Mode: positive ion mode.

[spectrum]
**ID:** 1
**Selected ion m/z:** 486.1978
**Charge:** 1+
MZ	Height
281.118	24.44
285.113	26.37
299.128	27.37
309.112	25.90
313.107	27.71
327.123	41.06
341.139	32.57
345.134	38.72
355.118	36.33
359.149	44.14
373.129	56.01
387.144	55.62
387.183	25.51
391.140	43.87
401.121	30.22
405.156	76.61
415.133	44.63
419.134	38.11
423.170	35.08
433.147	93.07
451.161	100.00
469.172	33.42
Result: Ion formula C22H32NO11+; adduct and structure open. RT = 276 s

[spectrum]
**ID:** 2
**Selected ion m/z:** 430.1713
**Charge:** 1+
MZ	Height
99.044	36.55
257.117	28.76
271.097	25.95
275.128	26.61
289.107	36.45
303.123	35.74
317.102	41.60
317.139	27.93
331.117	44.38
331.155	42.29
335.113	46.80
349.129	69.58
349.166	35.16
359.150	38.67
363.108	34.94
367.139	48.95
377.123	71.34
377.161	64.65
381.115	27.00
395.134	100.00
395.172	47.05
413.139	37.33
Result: Likely formula C19H24O10 ([M+NH4]+, ion C19H28NO10+). RT = 273 s

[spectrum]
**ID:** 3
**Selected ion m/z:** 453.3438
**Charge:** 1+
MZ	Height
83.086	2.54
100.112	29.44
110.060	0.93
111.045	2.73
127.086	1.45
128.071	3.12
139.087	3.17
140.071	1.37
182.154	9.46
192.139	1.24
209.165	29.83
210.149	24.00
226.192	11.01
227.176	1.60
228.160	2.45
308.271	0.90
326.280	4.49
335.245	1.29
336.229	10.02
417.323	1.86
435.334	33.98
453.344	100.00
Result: Ion formula C24H45N4O4+; adduct and structure open. Class: Lactams. RT = 275 s

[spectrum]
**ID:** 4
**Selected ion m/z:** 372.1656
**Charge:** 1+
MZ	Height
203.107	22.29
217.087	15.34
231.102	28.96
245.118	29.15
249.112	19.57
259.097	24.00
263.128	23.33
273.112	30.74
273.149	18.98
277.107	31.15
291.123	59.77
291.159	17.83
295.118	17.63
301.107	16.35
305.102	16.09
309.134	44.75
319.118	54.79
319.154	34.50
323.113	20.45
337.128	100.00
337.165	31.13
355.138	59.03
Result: Likely formula C17H22O8 ([M+NH4]+, ion C17H26NO8+). RT = 275 s

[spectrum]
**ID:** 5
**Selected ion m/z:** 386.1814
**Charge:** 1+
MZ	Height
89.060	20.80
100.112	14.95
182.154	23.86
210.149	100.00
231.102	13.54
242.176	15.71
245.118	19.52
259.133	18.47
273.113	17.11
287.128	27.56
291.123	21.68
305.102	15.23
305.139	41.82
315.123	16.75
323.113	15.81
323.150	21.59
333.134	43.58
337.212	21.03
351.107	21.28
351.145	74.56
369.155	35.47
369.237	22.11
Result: Ion formula C18H28NO8+; adduct and structure open. RT = 276 s

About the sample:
Source given for the study: Ocean Environmental Samples
Mass spectrometer: Q Exactive
Method: Q Exactive
Study: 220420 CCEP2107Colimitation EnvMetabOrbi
